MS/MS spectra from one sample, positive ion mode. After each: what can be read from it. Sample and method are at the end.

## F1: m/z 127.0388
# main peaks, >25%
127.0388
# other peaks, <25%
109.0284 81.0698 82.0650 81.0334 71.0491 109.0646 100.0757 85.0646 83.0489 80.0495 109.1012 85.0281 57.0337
Composition C6H7O3+; not identified further. RT = 2.4 min.
Peak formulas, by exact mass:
- 57.0337 = C3H5O+ (C3H2O2 lost)
- 71.0491 = C4H7O+ (C2O2 lost)
- 81.0334 = C5H5O+ (CH2O2 lost)
- 83.0489 = C5H7O+ (CO2 lost)
- 85.0281 = C4H5O2+ (C2H2O lost)
- 109.0284 = C6H5O2+ (H2O lost)
- 127.0388 = C6H7O3+ (precursor)

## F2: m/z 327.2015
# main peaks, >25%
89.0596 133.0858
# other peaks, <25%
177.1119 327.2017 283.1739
Composition C14H31O8+; not identified further. Class: Organooxygen compounds. RT = 2.4 min.
Peak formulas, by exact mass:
- 89.0596 = C4H9O2+
- 133.0858 = C6H13O3+ (C8H18O5 lost)
- 177.1119 = C8H17O4+ (C6H14O4 lost)
- 283.1739 = C12H27O7+ (C2H4O lost)
- 327.2017 = C14H31O8+ (precursor)

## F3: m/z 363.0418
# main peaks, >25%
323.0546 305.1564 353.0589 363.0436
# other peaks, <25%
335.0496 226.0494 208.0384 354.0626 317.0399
Not annotated. RT = 2.4 min

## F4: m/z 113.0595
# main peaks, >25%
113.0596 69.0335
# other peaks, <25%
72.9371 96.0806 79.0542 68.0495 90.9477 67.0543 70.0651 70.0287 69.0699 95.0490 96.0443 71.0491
Composition C6H9O2+; not identified further. Possibly formed in the source. RT = 2.5 min.
Peak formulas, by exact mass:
- 67.0543 = C5H7+ (CH2O2 lost)
- 69.0335 = C4H5O+ (C2H4O lost)
- 69.0699 = C5H9+ (CO2 lost)
- 71.0491 = C4H7O+ (C2H2O lost)
- 95.0490 = C6H7O+ (H2O lost)
- 113.0596 = C6H9O2+ (precursor)

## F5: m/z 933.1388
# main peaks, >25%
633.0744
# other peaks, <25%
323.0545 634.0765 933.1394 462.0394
Not annotated. RT = 2.5 min

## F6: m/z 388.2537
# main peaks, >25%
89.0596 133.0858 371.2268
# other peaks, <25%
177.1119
Octaethylene glycol, OCCOCCOCCOCCOCCOCCOCCOCCO; C16H34O9, [M+NH4]+. No standard was run. Class: Organooxygen compounds. RT = 2.7 min.
Peak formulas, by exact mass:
- 89.0596 = C4H9O2+ (*CCOCCO)
- 133.0858 = C6H13O3+ (*CCOCCOCCO)
- 177.1119 = C8H17O4+ (*CCOCCOCCOCCO)
- 371.2268 = C16H35O9+ (NH3 lost)
Structure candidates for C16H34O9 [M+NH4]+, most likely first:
- Octaethylene glycol, OCCOCCOCCOCCOCCOCCOCCOCCO, p=91%
- other, p=9%

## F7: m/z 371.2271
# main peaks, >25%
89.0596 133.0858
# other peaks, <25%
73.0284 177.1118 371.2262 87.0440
Octaethylene glycol, OCCOCCOCCOCCOCCOCCOCCOCCO; C16H34O9, [M+H]+. No standard was run. Class: Organooxygen compounds. RT = 2.7 min.
Peak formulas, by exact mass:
- 73.0284 = C3H5O2+
- 87.0440 = C4H7O2+
- 89.0596 = C4H9O2+ (*CCOCCO)
- 133.0858 = C6H13O3+ (*CCOCCOCCO)
- 177.1118 = C8H17O4+ (*CCOCCOCCOCCO)
- 371.2262 = C16H35O9+ (precursor)
Structure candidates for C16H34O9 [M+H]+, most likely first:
- Octaethylene glycol, OCCOCCOCCOCCOCCOCCOCCOCCO, p=91%
- other, p=9%

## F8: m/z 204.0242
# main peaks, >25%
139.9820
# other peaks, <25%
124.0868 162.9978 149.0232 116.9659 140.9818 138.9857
Unknown. RT = 2.7 min

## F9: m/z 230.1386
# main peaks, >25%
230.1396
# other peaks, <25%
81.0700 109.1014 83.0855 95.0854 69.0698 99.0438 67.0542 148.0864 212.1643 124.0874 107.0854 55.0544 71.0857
Composition C11H20NO4+; not identified further. RT = 2.8 min.
Peak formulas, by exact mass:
- 55.0544 = C4H7+ (C7H13NO4 lost)
- 67.0542 = C5H7+ (C6H13NO4 lost)
- 69.0698 = C5H9+ (C6H11NO4 lost)
- 71.0857 = C5H11+ (C6H9NO4 lost)
- 81.0700 = C6H9+ (C5H11NO4 lost)
- 83.0855 = C6H11+ (C5H9NO4 lost)
- 95.0854 = C7H11+ (C4H9NO4 lost)
- 99.0438 = C5H7O2+ (C6H13NO2 lost)
- 107.0854 = C8H11+ (C3H9NO4 lost)
- 109.1014 = C8H13+ (C3H7NO4 lost)
- 230.1396 = C11H20NO4+ (precursor)

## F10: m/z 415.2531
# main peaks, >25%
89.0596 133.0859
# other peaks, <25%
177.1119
Nonaethylene glycol, OCCOCCOCCOCCOCCOCCOCCOCCOCCO; C18H38O10, [M+H]+. No standard was run. Class: Organooxygen compounds. RT = 2.9 min.
Peak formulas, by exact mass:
- 89.0596 = C4H9O2+ (*CCOCCO)
- 133.0859 = C6H13O3+ (*CCOCCOCCO)
- 177.1119 = C8H17O4+ (*CCOCCOCCOCCO)
Structure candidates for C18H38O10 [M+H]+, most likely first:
- Nonaethylene glycol, OCCOCCOCCOCCOCCOCCOCCOCCOCCO, p=91%
- other, p=9%

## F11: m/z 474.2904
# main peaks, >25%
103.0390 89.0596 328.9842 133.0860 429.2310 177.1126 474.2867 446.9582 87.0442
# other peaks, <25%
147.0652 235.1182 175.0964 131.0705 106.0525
Likely formula C20H40O11 ([M+NH4]+, ion C20H44NO11+). RT = 2.9 min.
Peak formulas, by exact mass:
- 87.0442 = C4H7O2+
- 89.0596 = C4H9O2+
- 103.0390 = C4H7O3+
- 131.0705 = C6H11O3+
- 133.0860 = C6H13O3+
- 147.0652 = C6H11O4+
- 175.0964 = C8H15O4+
- 177.1126 = C8H17O4+
- 235.1182 = C10H19O6+
- 429.2310 = C18H37O11+ (C2H7N lost)
- 474.2867 = C20H44NO11+ (precursor)
Structure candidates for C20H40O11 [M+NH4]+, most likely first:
- CCOC(=O)COCCOCCOCCOCCOCCOCCOCCOCCO (in silico), p=19%
- other, p=81%

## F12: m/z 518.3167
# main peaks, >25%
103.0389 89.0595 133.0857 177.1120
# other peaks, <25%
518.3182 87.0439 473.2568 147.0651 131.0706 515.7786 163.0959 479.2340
Likely formula C22H44O12 ([M+NH4]+, ion C22H48NO12+). Class: Carboxylic acids and derivatives. RT = 3.1 min.
Peak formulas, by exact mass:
- 87.0439 = C4H7O2+
- 89.0595 = C4H9O2+
- 103.0389 = C4H7O3+
- 131.0706 = C6H11O3+
- 133.0857 = C6H13O3+
- 147.0651 = C6H11O4+
- 163.0959 = C7H15O4+
- 177.1120 = C8H17O4+
- 473.2568 = C20H41O12+ (C2H7N lost)
- 518.3182 = C22H48NO12+ (precursor)
Structure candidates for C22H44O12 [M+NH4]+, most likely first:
- CCOC(=O)COCCOCCOCCOCCOCCOCCOCCOCCOCCO (in silico), p=20%
- COC(=O)CCOCCOCCOCCOCCOCCOCCOCCOCCOCCO, p=3%
- other, p=77%

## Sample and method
Instrument: Q Exactive
Run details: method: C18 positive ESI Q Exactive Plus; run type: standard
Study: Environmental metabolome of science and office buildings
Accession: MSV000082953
